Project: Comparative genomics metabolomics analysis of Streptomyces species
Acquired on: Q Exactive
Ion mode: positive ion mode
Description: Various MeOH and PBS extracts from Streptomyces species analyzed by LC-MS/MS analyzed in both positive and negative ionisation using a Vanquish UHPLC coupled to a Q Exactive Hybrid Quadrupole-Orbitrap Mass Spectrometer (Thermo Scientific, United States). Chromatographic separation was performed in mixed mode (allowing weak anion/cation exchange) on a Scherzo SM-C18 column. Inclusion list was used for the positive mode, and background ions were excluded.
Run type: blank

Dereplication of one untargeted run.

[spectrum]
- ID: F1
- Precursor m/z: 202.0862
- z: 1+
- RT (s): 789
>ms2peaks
86.0970;37,
100.0760;29,
102.0918;33,
128.0623;38,
129.0701;204 [C10H9+],
142.0864;26,
156.0809;624 [C11H10N+],
184.0759;999 [C12H10NO+],
202.0866;337 [precursor]
Annotation: Best formula C12H11NO2 as [M+H]+; not identified further.

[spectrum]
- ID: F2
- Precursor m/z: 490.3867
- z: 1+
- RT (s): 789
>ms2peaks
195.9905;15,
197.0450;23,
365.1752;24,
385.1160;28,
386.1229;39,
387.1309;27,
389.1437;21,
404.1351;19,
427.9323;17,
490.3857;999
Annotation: Unassigned.

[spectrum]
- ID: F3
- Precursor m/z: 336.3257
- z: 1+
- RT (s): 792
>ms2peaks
71.0863;116 [C5H11+],
79.0548;160 [C6H7+],
81.0706;886 [C6H9+],
83.0862;561 [C6H11+],
85.1020;68 [C6H13+],
91.0547;120 [C7H7+],
93.0704;243 [C7H9+],
95.0861;999 [C7H11+],
97.0652;159 [C6H9O+],
97.1017;488 [C7H13+],
100.0762;133 [C5H10NO+],
105.0703;123 [C8H9+],
107.0861;221 [C8H11+],
109.1016;596 [C8H13+],
111.0808;116 [C7H11O+],
111.1172;169 [C8H15+],
114.0917;121 [C6H12NO+],
119.0858;145 [C9H11+],
121.1014;257 [C9H13+],
123.1171;314 [C9H15+],
125.0963;78 [C8H13O+],
128.1071;110 [C7H14NO+],
133.1014;205 [C10H13+],
135.1171;265 [C10H15+],
137.1325;124 [C10H17+],
147.1170;165 [C11H15+],
149.1325;161 [C11H17+],
151.1484;72 [C11H19+],
161.1327;144 [C12H17+],
163.1487;92 [C12H19+],
165.1639;67 [C12H21+],
175.1486;90 [C13H19+],
189.1645;67,
301.2888;380 [C22H37+],
319.2997;879 [C22H39O+],
336.3261;596 [precursor]
Annotation: Likely formula C22H41NO ([M+H]+, ion C22H42NO+). Estimated probability 0.95.

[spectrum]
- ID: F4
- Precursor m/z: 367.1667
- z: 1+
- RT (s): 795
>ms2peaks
81.0704;37 [C6H9+],
83.0859;30 [C6H11+],
93.0701;23 [C7H9+],
95.0859;47 [C7H11+],
98.0603;42 [C5H8NO+],
107.0857;21 [C8H11+],
109.1013;31 [C8H13+],
121.1014;25 [C9H13+],
123.0415;68,
137.0575;23,
138.0184;35 [C6H4NO3+],
140.0704;46 [C7H10NO2+],
148.0758;27 [C9H10NO+],
160.0758;249 [C10H10NO+],
182.0815;187 [C9H12NO3+],
183.0851;52,
184.0757;42 [C12H10NO+],
190.0861;45 [C11H12NO2+],
192.0656;21 [C10H10NO3+],
214.1227;27 [C14H16NO+],
226.1230;112 [C15H16NO+],
226.1422;22,
237.1097;52,
238.1230;26 [C16H16NO+],
243.1057;23,
265.1344;24 [C17H17N2O+],
266.1178;66 [C17H16NO2+],
279.1491;29 [C18H19N2O+],
306.1369;22,
307.1445;85 [C19H19N2O2+],
321.1847;31,
325.1540;64,
339.1689;24,
349.1539;149,
350.1387;28 [C21H20NO4+],
367.1653;999 [precursor]
Annotation: Composition C21H23N2O4+; not identified further. Estimated probability 1.00.

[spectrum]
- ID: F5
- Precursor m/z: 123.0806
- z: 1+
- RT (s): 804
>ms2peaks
79.0186;30 [C5H3O+],
79.0548;23 [C6H7+],
80.0501;9,
81.0705;116 [C6H9+],
82.0657;13,
88.0237;24,
93.0704;6 [C7H9+],
95.0496;65 [C6H7O+],
95.0861;57 [C7H11+],
96.0450;7,
100.0249;22,
105.0373;17,
105.0704;7 [C8H9+],
106.0295;9,
108.0574;11,
118.0352;13,
123.0808;999 [precursor]
Annotation: Composition C8H11O+; not identified further. Possibly formed in the source. Estimated probability 1.00.
